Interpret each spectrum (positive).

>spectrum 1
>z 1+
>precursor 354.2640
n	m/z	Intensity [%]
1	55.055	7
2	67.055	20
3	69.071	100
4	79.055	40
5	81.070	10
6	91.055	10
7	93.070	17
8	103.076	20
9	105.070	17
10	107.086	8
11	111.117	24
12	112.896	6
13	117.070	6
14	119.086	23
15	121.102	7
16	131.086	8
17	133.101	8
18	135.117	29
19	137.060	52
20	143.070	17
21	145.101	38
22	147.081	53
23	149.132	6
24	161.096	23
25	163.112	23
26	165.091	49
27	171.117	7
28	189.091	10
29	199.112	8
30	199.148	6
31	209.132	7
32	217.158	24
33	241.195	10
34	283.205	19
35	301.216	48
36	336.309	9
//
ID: C20H36NO4+; most likely C20H32O4 as [M+NH4]+. No structure assigned. (p = 0.95). Observed at 11.0 min.
Assigned peaks: 55.055: C4H7+ | 67.055: C5H7+ | 69.071: C5H9+ | 79.055: C6H7+ | 81.070: C6H9+ | 91.055: C7H7+ | 93.070: C7H9+ | 103.076: C5H11O2+ | 105.070: C8H9+ | 107.086: C8H11+ | 111.117: C8H15+ | 117.070: C9H9+ | 119.086: C9H11+ | 121.102: C9H13+ | 131.086: C10H11+ | 133.101: C10H13+ | 135.117: C10H15+ | 137.060: C8H9O2+ | 143.070: C7H11O3+ | 145.101: C11H13+ | 147.081: C10H11O+ | 149.132: C11H17+ | 161.096: C11H13O+ | 163.112: C11H15O+ | 165.091: C10H13O2+ | 171.117: C13H15+ | 189.091: C12H13O2+

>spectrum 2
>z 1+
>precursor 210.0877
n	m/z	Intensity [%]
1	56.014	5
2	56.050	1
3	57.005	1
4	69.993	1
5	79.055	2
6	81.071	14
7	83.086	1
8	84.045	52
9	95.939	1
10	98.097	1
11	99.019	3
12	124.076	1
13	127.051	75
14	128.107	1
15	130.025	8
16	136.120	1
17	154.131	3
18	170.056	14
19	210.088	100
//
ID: Ion formula C9H12N3O3+; adduct and structure open. (p = 0.95). Observed at 11.1 min.
Assigned peaks: 56.014: C2H2NO+ | 81.071: C6H9+ | 84.045: C4H6NO+ | 99.019: C3H3N2O2+ | 127.051: C5H7N2O2+ (C4H5NO lost) | 130.025: C3H4N3O3+ (C6H8 lost) | 170.056: C6H8N3O3+ (C3H4 lost) | 210.088: precursor

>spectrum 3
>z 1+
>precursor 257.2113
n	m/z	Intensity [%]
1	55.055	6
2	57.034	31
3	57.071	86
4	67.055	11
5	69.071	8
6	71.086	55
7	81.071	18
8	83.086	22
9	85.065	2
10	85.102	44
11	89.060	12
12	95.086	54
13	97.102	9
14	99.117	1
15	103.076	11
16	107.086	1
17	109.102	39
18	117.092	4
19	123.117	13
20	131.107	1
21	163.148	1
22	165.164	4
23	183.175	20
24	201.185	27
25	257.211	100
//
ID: Ion formula C15H29O3+; adduct and structure open. Class: Glycerolipids. (p = 1.00). Observed at 10.9 min.
Assigned peaks: 55.055: C4H7+ | 57.034: C3H5O+ | 57.071: C4H9+ | 67.055: C5H7+ | 69.071: C5H9+ | 71.086: C5H11+ | 81.071: C6H9+ | 83.086: C6H11+ | 85.102: C6H13+ | 95.086: C7H11+ | 97.102: C7H13+ | 103.076: C5H11O2+ | 109.102: C8H13+ | 117.092: C6H13O2+ | 123.117: C9H15+ | 165.164: C12H21+ (C3H8O3 lost) | 183.175: C12H23O+ (C3H6O2 lost) | 201.185: C12H25O2+ (C3H4O lost) | 257.211: precursor

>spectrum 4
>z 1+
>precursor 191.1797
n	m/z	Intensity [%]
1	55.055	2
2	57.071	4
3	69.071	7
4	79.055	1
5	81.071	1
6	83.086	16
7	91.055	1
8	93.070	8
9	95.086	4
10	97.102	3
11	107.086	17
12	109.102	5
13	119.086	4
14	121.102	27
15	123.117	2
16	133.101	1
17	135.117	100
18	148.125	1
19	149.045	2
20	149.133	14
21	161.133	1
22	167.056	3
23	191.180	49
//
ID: Ion formula C14H23+; adduct and structure open. (p = 1.00). Observed at 10.7 min.
Assigned peaks: 69.071: C5H9+ | 83.086: C6H11+ | 93.070: C7H9+ (C7H14 lost) | 107.086: C8H11+ (C6H12 lost) | 109.102: C8H13+ (C6H10 lost) | 119.086: C9H11+ (C5H12 lost) | 121.102: C9H13+ (C5H10 lost) | 135.117: C10H15+ (C4H8 lost) | 149.133: C11H17+ (C3H6 lost) | 191.180: precursor

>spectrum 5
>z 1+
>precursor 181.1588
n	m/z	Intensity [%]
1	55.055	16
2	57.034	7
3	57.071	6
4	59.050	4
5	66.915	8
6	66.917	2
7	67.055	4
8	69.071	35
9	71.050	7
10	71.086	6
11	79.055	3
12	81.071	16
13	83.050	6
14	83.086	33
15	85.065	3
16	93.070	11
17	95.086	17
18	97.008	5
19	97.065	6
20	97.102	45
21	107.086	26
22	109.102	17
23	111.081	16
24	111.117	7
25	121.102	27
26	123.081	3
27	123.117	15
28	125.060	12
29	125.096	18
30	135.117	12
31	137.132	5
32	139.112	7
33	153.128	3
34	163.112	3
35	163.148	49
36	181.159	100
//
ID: Ion formula C12H21O+; adduct and structure open. (p = 1.00). Observed at 10.9 min.
Assigned peaks: 55.055: C4H7+ | 57.034: C3H5O+ | 57.071: C4H9+ | 59.050: C3H7O+ | 67.055: C5H7+ | 69.071: C5H9+ | 71.050: C4H7O+ | 71.086: C5H11+ | 79.055: C6H7+ | 81.071: C6H9+ | 83.050: C5H7O+ (C7H14 lost) | 83.086: C6H11+ (C6H10O lost) | 85.065: C5H9O+ (C7H12 lost) | 93.070: C7H9+ (C5H12O lost) | 95.086: C7H11+ (C5H10O lost) | 97.065: C6H9O+ (C6H12 lost) | 97.102: C7H13+ (C5H8O lost) | 107.086: C8H11+ (C4H10O lost) | 109.102: C8H13+ (C4H8O lost) | 111.081: C7H11O+ (C5H10 lost) | 111.117: C8H15+ (C4H6O lost) | 121.102: C9H13+ (C3H8O lost) | 123.081: C8H11O+ (C4H10 lost) | 123.117: C9H15+ (C3H6O lost) | 125.096: C8H13O+ (C4H8 lost) | 135.117: C10H15+ (C2H6O lost) | 137.132: C10H17+ (C2H4O lost) | 139.112: C9H15O+ (C3H6 lost) | 153.128: C10H17O+ (C2H4 lost) | 163.148: C12H19+ (H2O lost) | 181.159: precursor

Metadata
Study organism: Bathymodiolus antarcticus|1684310
Acquired on: Q Exactive
Preparation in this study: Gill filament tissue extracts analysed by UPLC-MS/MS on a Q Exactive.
Material: gill filament
Dataset: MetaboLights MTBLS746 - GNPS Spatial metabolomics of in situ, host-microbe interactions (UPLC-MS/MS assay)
